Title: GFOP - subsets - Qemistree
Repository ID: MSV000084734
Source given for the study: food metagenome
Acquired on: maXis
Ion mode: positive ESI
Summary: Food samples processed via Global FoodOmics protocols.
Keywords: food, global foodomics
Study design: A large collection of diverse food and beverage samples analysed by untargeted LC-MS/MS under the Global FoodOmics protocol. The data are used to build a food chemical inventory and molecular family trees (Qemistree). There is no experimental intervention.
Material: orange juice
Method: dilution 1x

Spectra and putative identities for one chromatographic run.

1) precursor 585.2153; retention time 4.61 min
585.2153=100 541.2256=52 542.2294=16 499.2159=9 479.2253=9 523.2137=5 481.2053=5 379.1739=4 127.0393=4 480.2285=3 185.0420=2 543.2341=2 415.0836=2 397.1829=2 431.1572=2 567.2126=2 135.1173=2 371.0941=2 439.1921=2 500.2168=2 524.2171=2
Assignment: Likely formula C25H38O14 ([M+Na]+, ion C25H38NaO14+). (p = 0.97).
Annotated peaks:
  585.2153 precursor
  541.2256 C24H38NaO12+ (loss of CO2)
  523.2137 C24H36NaO11+ (loss of CH2O3)
  499.2159 C22H36NaO11+ (loss of C3H2O3)
  479.2253 C23H36NaO9+
  415.0836 C15H20NaO12+
  397.1829 C18H30NaO8+
  185.0420 C6H10NaO5+
  127.0393 C6H7O3+

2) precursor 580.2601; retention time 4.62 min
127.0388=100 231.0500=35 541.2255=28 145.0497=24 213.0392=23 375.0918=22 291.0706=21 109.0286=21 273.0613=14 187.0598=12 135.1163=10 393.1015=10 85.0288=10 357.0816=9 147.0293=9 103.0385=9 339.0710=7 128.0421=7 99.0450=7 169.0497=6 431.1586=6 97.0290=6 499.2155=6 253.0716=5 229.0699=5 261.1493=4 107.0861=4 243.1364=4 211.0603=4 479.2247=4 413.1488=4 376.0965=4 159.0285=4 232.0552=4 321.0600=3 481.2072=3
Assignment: Likely formula C25H38O14 ([M+NH4]+, ion C25H42NO14+). (p = 0.99).
Annotated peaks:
  499.2155 C24H35O11+ (loss of CH7NO3)
  393.1015 C15H21O12+
  375.0918 C15H19O11+
  291.0706 C11H15O9+
  273.0613 C11H13O8+
  261.1493 C16H21O3+
  253.0716 C12H13O6+
  231.0500 C9H11O7+
  229.0699 C10H13O6+
  213.0392 C9H9O6+
  211.0603 C10H11O5+
  187.0598 C8H11O5+
  169.0497 C8H9O4+
  147.0293 C5H7O5+
  145.0497 C6H9O4+
  135.1163 C10H15+
  127.0388 C6H7O3+
  109.0286 C6H5O2+
  107.0861 C8H11+
  103.0385 C4H7O3+
  99.0450 C5H7O2+
  97.0290 C5H5O2+
  85.0288 C4H5O2+

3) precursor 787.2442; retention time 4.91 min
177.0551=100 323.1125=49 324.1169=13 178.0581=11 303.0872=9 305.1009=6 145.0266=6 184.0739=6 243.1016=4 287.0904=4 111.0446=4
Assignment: The ion is C38H43O18+. Likely class: Flavonoids. (p = 0.98).
Annotated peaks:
  323.1125 C16H19O7+
  305.1009 C16H17O6+
  303.0872 C16H15O6+
  243.1016 C15H15O3+
  177.0551 C10H9O3+

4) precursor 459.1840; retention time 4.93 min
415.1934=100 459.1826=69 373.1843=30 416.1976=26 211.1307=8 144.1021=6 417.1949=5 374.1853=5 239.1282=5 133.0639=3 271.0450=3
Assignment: Likely formula C19H32O11 ([M+Na]+, ion C19H32NaO11+). (p = 0.91).
Annotated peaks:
  459.1826 precursor
  415.1934 C18H32NaO9+ (loss of CO2)
  373.1843 C16H30NaO8+ (loss of C3H2O3)
  239.1282 C13H19O4+
  211.1307 C10H20NaO3+

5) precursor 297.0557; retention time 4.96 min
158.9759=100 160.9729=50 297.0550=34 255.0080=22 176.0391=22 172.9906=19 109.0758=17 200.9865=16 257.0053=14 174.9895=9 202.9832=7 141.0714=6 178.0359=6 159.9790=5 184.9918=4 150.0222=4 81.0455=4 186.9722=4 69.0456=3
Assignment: [M+H]+ of imazalil (C14H14Cl2N2O); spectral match. O(CC=C)C(Cn1ccnc1)c1ccc(Cl)cc1Cl. Compound class: Benzene and substituted derivatives.
Annotated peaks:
  297.0550 precursor
  255.0080 C11H9Cl2N2O+ (loss of C3H6)
  200.9865 C9H7Cl2O+ (loss of C5H8N2)
  184.9918 C9H7Cl2+
  176.0391 C11H9Cl+•
  158.9759 C7H5Cl2+
  109.0758 C6H9N2+
  81.0455 C4H5N2+ (*Cn1ccnc1)

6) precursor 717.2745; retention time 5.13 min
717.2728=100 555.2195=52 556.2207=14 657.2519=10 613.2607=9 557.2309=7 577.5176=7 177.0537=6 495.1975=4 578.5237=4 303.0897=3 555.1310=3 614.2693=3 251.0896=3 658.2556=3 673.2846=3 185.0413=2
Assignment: Likely formula C34H46O15 ([M+Na]+, ion C34H46NaO15+). (p = 0.95).
Annotated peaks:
  717.2728 precursor
  673.2846 C33H46NaO13+ (loss of CO2)
  657.2519 C32H42NaO13+ (loss of C2H4O2)
  613.2607 C31H42NaO11+
  555.2195 C28H36NaO10+
  555.1310 C22H28NaO15+
  495.1975 C26H32NaO8+
  251.0896 C11H16NaO5+
  185.0413 C6H10NaO5+
  177.0537 C10H9O3+
Ranked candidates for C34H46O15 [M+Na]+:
  Nomilin glucoside, CC(=O)OC1CC(=O)OC(C)(C)C2CC(=O)C3(C)C(CCC(C)(C(OC4OC(CO)C(O)C(O)C4O)c4ccoc4)C34OC4C(=O)O)C12C (0.23)
  CC(=O)OC(CC(=O)O)C1(C)C(C(C)(C)OC2OC(CO)C(O)C(O)C2O)CC(=O)C2(C)C1CCC1(C)C(c3ccoc3)OC(=O)C3OC312 (0.04)
  not listed (0.73)

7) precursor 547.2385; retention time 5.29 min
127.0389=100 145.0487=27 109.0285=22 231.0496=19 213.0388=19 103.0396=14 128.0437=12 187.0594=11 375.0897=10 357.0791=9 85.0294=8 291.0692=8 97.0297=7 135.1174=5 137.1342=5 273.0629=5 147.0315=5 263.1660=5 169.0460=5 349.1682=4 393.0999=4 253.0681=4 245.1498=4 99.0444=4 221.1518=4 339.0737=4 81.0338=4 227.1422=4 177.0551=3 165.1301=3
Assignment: The ion is C25H39O13+. (p = 0.97).
Annotated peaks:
  231.0496 C9H11O7+
  213.0388 C9H9O6+
  187.0594 C8H11O5+
  145.0487 C6H9O4+
  135.1174 C10H15+
  127.0389 C6H7O3+
  109.0285 C6H5O2+
  103.0396 C4H7O3+

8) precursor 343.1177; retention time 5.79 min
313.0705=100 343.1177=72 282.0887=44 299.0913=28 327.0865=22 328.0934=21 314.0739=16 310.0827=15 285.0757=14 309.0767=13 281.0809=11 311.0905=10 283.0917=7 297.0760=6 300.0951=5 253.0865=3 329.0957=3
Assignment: [M+H]+, C19H18O6, COc1ccc(-c2cc(=O)c3c(OC)c(OC)c(OC)cc3o2)cc1, Scutellarein tetramethyl ether [level 2] No standard was run, so an isomer is possible. Class: Flavonoids.
Annotated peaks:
  343.1177 precursor
  328.0934 C18H16O6+•
  327.0865 C18H15O6+ (loss of CH4)
  313.0705 C17H13O6+ (loss of C2H6)
  311.0905 C18H15O5+ (loss of CH4O)
  310.0827 C18H14O5+•
  309.0767 C18H13O5+ (loss of CH6O)
  299.0913 C17H15O5+ (loss of C2H4O)
  297.0760 C17H13O5+ (loss of C2H6O)
  285.0757 C16H13O5+ (loss of C3H6O)
  282.0887 C17H14O4+•
  281.0809 C17H13O4+ (loss of C2H6O2)
  253.0865 C16H13O3+ (loss of C3H6O3)

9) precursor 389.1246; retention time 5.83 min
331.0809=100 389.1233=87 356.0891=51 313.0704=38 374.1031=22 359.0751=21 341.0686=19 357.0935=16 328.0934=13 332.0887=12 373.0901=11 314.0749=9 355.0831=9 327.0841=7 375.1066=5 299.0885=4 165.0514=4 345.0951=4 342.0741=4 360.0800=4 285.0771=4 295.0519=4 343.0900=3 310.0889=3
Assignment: Artemetin, COc1ccc(-c2oc3cc(OC)c(OC)c(O)c3c(=O)c2OC)cc1OC or a close isomer (C20H20O8, [M+H]+). Likely class: Flavonoids. (p = 1.00).
Annotated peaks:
  389.1233 precursor
  359.0751 C18H15O8+ (loss of C2H6)
  356.0891 C19H16O7+•
  332.0887 C17H16O7+•
  331.0809 C17H15O7+ (loss of C3H6O)
  328.0934 C18H16O6+•
  313.0704 C17H13O6+ (loss of C3H8O2)
Ranked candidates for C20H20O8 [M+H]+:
  Artemetin, COc1ccc(-c2oc3cc(OC)c(OC)c(O)c3c(=O)c2OC)cc1OC (0.22)
  not listed (0.78)

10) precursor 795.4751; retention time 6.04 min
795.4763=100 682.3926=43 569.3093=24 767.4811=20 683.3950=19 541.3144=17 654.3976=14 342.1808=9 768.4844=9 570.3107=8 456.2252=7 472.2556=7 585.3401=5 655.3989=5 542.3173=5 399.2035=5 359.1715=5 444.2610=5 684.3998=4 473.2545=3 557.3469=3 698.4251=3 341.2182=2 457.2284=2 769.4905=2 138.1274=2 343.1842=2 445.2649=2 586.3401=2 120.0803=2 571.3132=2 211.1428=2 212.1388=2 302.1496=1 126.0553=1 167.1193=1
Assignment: Likely formula C41H62N8O8 ([M+H]+, ion C41H63N8O8+). Likely class: Carboxylic acids and derivatives. (p = 1.00).
Annotated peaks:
  795.4763 precursor
  767.4811 C40H63N8O7+ (loss of CO)
  698.4251 C36H56N7O7+ (loss of C5H7NO)
  682.3926 C35H52N7O7+
  586.3401 C34H44N5O4+
  472.2556 C24H34N5O5+
  456.2252 C23H30N5O5+
  342.1808 C19H24N3O3+
  138.1274 C9H16N+
  120.0803 C8H10N+
Ranked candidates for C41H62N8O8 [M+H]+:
  CC(C)CC1N=C(O)C(CC(C)C)N=C(O)C(CC(C)C)N=C(O)CN=C(O)CN=C(O)C(Cc2ccccc2)N=C(O)C2CCCN2C(=O)C2CCCN2C1=O (0.20)
  CCC(C)C1N=C(O)C(CC(C)C)N=C(O)C(CC(C)C)N=C(O)CN=C(O)CN=C(O)C(Cc2ccccc2)N=C(O)C2CCCN2C(=O)C2CCCN2C1=O (in silico) (0.05)
  CCC(C)C1N=C(O)C(CC(C)C)N=C(O)CN=C(O)CN=C(O)C(Cc2ccccc2)N=C(O)C2CCCN2C(=O)C2CCCN2C(=O)C(CC(C)C)N=C1O (in silico) (0.05)
  CCC(C)C1N=C(O)CN=C(O)CN=C(O)C(Cc2ccccc2)N=C(O)C2CCCN2C(=O)C2CCCN2C(=O)C(CC(C)C)N=C(O)C(CC(C)C)N=C1O (in silico) (0.03)
  not listed (0.67)

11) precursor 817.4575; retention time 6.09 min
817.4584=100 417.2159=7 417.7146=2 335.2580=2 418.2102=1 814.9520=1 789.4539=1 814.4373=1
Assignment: Likely formula C41H62N8O8 ([M+Na]+, ion C41H62N8NaO8+). Likely class: Carboxylic acids and derivatives. This ion alone may not settle the call. (p = 0.91).
Annotated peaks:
  817.4584 precursor
  335.2580 C21H35O3+

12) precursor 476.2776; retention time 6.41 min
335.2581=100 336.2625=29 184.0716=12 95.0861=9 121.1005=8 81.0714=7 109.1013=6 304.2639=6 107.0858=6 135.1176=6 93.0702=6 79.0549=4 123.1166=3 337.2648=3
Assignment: The ion is C23H43NO7P+. Likely class: Glycerophospholipids. (p = 1.00).
Annotated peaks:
  335.2581 C21H35O3+
  304.2639 C20H34NO+
  135.1176 C10H15+
  121.1005 C9H13+
  109.1013 C8H13+
  107.0858 C8H11+
  95.0861 C7H11+
  93.0702 C7H9+
